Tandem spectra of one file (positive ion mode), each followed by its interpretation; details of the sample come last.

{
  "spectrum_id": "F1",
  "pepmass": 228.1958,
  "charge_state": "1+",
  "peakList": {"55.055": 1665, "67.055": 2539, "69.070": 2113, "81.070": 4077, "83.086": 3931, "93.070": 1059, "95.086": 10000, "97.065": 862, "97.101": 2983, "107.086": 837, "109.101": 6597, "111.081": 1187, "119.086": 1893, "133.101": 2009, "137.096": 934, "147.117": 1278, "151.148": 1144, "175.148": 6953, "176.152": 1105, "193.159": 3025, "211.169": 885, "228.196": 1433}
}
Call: Main product ions: 175.148 C13H19+, 95.086 C7H11+. Ion formula C13H26NO2+; adduct and structure open. Class: Fatty Acyls. Estimated probability 1.00. RT 4.1 min.

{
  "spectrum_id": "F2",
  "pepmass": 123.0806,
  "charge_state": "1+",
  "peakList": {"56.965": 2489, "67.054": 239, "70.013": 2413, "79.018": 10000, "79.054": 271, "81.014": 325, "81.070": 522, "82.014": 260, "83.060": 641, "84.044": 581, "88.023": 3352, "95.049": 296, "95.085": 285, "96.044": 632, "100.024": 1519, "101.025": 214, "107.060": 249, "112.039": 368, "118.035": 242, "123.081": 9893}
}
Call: Fragments: 81.070 C6H9+, 79.018 C5H3O+. C8H11O+; most likely C8H10O as [M+H]+. No structure assigned. Estimated probability 0.98. RT 3.3 min.

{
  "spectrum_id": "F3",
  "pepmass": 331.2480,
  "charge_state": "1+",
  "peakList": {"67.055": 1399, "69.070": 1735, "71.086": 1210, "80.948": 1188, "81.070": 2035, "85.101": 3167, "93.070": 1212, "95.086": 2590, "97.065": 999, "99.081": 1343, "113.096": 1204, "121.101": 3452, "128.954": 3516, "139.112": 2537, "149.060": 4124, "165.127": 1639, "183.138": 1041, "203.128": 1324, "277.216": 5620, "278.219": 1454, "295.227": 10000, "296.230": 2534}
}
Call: Assigned ions: 295.227 C18H31O3+, 277.216 C18H29O2+, 149.060 C9H9O2+, 121.101 C9H13+, 95.086 C7H11+, 85.101 C6H13+. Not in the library, but it fragments like FA 18:1;O2 offset by +15.9949 = +O. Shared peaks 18, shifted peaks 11. That gives C18H34O5 ([M+H]+). The link is tentative. RT 4.1 min.

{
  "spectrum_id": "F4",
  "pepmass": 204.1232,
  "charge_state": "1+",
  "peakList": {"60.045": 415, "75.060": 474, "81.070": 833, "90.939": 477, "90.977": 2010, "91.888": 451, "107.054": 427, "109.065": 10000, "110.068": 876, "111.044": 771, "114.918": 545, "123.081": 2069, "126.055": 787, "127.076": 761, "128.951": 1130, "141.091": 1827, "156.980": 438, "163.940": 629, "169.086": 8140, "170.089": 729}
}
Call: Assigned ions: 169.086 C9H13O3+, 123.081 C8H11O+, 109.065 C7H9O+. C9H18NO4+; most likely C9H14O4 as [M+NH4]+. No structure assigned. Class: Lactones. Estimated probability 0.95. RT 2.2 min.
Candidates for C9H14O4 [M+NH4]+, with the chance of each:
- 3-(2,2-dimethyl-5-oxooxolan-3-yl)propanoic acid, CC1(C)OC(=O)CC1CCC(=O)O, p=0.06
- 3-hydroxy-5,5-dimethyl-3-(2-oxopropyl)oxolan-2-one, CC(=O)CC1(O)CC(C)(C)OC1=O, p=0.04
- none of these, p=0.90

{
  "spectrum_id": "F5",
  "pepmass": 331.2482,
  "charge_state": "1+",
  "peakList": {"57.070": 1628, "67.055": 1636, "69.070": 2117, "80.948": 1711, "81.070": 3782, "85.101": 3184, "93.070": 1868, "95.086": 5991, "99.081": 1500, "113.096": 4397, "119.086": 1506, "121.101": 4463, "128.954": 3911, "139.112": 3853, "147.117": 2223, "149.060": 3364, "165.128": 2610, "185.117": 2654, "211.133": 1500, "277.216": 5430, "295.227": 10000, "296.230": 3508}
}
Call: Peaks explained: 295.227 C18H31O3+, 277.216 C18H29O2+, 121.101 C9H13+, 95.086 C7H11+. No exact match. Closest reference: FA 18:1;O2 ([M+H]+ 315.2530), shifted by +15.9949 (+O). (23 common, 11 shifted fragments) That gives C18H34O5 ([M+H]+). Likely change: an extra oxygen (hydroxylated or oxidized form). The scaffold is a hypothesis. RT 4.4 min.

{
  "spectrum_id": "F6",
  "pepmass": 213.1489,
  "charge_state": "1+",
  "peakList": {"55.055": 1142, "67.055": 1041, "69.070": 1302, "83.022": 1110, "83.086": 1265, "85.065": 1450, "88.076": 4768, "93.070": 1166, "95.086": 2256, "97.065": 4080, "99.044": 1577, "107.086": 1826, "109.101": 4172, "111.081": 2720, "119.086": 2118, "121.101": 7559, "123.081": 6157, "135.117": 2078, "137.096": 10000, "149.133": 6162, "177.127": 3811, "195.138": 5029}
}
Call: Assigned ions: 137.096 C9H13O+, 121.101 C9H13+. C12H21O3+; most likely C12H20O3 as [M+H]+. No structure assigned. Estimated probability 0.96. RT 3.6 min.

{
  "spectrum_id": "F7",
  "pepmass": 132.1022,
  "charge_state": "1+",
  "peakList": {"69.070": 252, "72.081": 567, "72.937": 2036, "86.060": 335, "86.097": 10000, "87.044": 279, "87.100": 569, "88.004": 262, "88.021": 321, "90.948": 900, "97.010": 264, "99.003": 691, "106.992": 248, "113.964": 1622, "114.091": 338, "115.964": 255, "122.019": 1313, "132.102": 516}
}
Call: Fragment formulas: 86.097 C5H12N+, 72.081 C4H10N+. C6H14NO2+; most likely C6H13NO2 as [M+H]+. No structure assigned. Estimated probability 0.99. RT 2.5 min.
Candidates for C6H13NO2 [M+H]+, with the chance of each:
- Leucine, CC(C)CC(N)C(=O)O, p=0.23
- Isoleucine, CCC(C)C(N)C(=O)O, p=0.12
- Norleucine, CCCCC(N)C(=O)O, p=0.05
- none of these, p=0.60

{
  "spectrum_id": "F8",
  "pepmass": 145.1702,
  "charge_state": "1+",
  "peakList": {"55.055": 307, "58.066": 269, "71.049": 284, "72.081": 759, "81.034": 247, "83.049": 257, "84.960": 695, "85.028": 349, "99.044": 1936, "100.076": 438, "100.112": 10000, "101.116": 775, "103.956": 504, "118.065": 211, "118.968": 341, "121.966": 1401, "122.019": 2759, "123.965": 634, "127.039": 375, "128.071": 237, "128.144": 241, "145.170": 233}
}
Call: Fragment formulas: 100.112 C6H14N+, 72.081 C4H10N+. C8H21N2+; most likely C8H20N2 as [M+H]+. No structure assigned. Estimated probability 0.92. RT 0.1 min.

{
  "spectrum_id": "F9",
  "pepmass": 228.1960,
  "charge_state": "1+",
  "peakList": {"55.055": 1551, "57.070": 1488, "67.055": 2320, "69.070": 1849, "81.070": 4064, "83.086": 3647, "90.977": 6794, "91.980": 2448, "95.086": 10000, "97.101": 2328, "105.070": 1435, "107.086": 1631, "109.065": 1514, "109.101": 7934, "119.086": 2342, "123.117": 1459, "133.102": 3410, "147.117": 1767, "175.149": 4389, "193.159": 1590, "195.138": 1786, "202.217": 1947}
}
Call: Assigned ions: 175.149 C13H19+, 133.102 C10H13+, 109.101 C8H13+, 95.086 C7H11+, 83.086 C6H11+, 81.070 C6H9+. Ion formula C13H26NO2+; adduct and structure open. Estimated probability 0.98. RT 4.8 min.

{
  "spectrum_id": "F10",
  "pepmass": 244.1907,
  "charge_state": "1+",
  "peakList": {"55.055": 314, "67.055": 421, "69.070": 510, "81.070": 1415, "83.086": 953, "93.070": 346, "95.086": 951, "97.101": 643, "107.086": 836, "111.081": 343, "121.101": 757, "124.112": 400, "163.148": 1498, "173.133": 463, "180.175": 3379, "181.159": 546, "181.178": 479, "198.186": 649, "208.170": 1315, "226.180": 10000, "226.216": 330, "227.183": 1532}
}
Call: Assigned ions: 226.180 C13H24NO2+, 208.170 C13H22NO+, 180.175 C12H22N+, 163.148 C12H19+, 83.086 C6H11+, 81.070 C6H9+. C13H26NO3+; most likely C13H25NO3 as [M+H]+. No structure assigned. Class: Fatty Acyls. Estimated probability 0.98. RT 3.8 min.
Candidates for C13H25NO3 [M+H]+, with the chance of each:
- 13-amino-13-oxotridecanoic acid, NC(=O)CCCCCCCCCCCC(=O)O (in silico), p=0.21
- none of these, p=0.79

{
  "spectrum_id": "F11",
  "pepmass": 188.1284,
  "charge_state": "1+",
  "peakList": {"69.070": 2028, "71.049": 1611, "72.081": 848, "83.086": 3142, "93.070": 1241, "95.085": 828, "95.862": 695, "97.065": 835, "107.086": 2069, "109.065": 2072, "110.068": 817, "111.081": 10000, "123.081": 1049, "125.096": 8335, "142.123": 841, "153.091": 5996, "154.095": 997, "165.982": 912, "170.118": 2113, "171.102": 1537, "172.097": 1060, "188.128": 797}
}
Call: Fragments: 153.091 C9H13O2+, 125.096 C8H13O+, 111.081 C7H11O+. Ion formula C9H18NO3+; adduct and structure open. Estimated probability 1.00. RT 2.6 min.

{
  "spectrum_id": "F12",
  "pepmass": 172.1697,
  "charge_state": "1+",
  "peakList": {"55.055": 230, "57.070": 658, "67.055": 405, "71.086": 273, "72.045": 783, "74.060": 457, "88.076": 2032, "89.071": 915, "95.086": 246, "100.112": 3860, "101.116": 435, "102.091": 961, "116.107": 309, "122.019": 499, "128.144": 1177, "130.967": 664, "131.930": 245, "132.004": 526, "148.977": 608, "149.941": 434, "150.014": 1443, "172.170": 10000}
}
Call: C10H22NO+; most likely C10H21NO as [M+H]+. No structure assigned. Estimated probability 0.95. RT 4.4 min.
Candidates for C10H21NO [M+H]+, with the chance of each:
- N,N-Dimethyloctanamide, CCCCCCCC(=O)N(C)C, p=0.08
- N-pentylpentanamide, CCCCCNC(=O)CCCC, p=0.05
- Decanamide, CCCCCCCCCC(N)=O, p=0.05
- none of these, p=0.82

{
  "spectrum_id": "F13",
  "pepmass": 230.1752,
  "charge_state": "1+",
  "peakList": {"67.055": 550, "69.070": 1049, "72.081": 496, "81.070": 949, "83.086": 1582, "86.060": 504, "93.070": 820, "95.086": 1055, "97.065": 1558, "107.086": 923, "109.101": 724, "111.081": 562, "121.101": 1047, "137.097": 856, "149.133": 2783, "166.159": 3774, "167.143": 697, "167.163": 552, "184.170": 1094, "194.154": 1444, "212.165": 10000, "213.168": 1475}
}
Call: Fragments: 212.165 C12H22NO2+, 166.159 C11H20N+, 149.133 C11H17+, 83.086 C6H11+. C12H24NO3+; most likely C12H23NO3 as [M+H]+. No structure assigned. Class: Fatty Acyls. Estimated probability 0.95. RT 3.5 min.
Candidates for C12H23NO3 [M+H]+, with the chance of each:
- 12-amino-12-oxododecanoic acid, NC(=O)CCCCCCCCCCC(=O)O (in silico), p=0.21
- none of these, p=0.79

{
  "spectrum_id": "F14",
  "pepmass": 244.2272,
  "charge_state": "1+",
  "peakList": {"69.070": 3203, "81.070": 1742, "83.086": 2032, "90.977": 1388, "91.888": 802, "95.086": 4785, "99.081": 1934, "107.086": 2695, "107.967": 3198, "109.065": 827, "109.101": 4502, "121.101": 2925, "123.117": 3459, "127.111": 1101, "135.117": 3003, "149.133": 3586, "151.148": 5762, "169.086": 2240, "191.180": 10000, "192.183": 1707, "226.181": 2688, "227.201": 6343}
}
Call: Fragments: 227.201 C14H27O2+, 191.180 C14H23+, 151.148 C11H19+. Ion formula C14H30NO2+; adduct and structure open. Estimated probability 1.00. RT 4.9 min.

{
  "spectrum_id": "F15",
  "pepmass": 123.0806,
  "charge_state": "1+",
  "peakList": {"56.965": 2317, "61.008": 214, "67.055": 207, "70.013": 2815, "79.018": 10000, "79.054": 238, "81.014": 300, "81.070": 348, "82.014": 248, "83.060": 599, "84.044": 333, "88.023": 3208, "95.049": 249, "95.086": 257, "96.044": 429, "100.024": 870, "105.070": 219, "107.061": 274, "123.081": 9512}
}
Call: C8H11O+; most likely C8H10O as [M+H]+. No structure assigned. Estimated probability 0.99. RT 3.7 min.

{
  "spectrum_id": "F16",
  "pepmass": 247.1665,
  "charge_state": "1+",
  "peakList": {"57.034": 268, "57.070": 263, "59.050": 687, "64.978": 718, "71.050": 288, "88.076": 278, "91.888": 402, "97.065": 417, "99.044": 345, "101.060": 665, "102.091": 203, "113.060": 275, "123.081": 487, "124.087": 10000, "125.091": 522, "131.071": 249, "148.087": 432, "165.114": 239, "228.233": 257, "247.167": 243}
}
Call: Assigned ions: 148.087 C8H10N3+, 124.087 C6H10N3+. Ion formula C12H19N6+; adduct and structure open. Estimated probability 0.92. RT 3.8 min.

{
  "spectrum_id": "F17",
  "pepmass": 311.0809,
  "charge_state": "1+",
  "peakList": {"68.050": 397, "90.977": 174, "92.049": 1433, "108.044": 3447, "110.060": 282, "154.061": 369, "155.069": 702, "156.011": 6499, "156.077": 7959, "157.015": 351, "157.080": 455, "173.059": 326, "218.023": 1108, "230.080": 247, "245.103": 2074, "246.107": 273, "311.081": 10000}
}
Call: Fragments: 245.103 C12H13N4O2+, 156.077 C6H10N3O2+, 156.011 C6H6NO2S+, 108.044 C6H6NO+. Neutral formula C12H14N4O4S ([M+H]+); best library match Sulfadimethoxine, SMILES COc1cc(NS(=O)(=O)c2ccc(N)cc2)nc(OC)n1. The isomer Sulfadoxine (COc1ncnc(NS(=O)(=O)c2ccc(N)cc2)c1OC) fits about as well. Class: Benzenoids > Benzene and substituted derivatives. RT 3.4 min.

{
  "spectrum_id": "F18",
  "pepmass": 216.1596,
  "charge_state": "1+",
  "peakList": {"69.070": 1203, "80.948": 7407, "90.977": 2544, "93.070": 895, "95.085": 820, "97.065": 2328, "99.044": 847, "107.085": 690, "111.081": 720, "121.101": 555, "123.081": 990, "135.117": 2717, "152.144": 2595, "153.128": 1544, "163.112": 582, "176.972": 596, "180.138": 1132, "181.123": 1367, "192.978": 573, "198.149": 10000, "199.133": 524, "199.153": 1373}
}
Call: Assigned ions: 198.149 C11H20NO2+, 152.144 C10H18N+, 135.117 C10H15+, 97.065 C6H9O+. Ion formula C11H22NO3+; adduct and structure open. Estimated probability 1.00. RT 3.2 min.

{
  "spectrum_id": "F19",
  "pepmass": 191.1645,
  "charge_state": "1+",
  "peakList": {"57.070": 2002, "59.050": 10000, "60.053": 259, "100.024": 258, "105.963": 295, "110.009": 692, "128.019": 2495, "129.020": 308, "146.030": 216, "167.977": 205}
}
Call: Assigned ions: 59.050 C3H7O+, 57.070 C4H9+. C10H23O3+; most likely C10H22O3 as [M+H]+. No structure assigned. Estimated probability 0.92. RT 3.7 min.
Candidates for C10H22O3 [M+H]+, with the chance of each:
- 1-(1-butoxypropan-2-yloxy)propan-2-ol, CCCCOCC(C)OCC(C)O, p=0.27
- 2-(2-butoxypropoxy)propan-1-ol, CCCCOC(C)COC(C)CO, p=0.05
- 3-(3-butoxypropoxy)propan-1-ol, CCCCOCCCOCCCO (in silico), p=0.03
- 1-(2-butoxypropoxy)propan-2-ol, CCCCOC(C)COCC(C)O, p=0.03
- none of these, p=0.62

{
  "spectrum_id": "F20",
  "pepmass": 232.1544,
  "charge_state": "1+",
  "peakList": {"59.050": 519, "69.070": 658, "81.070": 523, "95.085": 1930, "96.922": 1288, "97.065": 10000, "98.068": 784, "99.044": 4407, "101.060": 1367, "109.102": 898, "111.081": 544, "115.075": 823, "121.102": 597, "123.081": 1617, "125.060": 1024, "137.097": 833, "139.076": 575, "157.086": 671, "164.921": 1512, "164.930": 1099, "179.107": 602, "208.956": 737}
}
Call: Fragment formulas: 123.081 C8H11O+, 99.044 C5H7O2+, 97.065 C6H9O+, 95.085 C7H11+. C11H22NO4+; most likely C11H18O4 as [M+NH4]+. No structure assigned. Estimated probability 0.91. RT 3.2 min.

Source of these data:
This injection: blank injection
Accession: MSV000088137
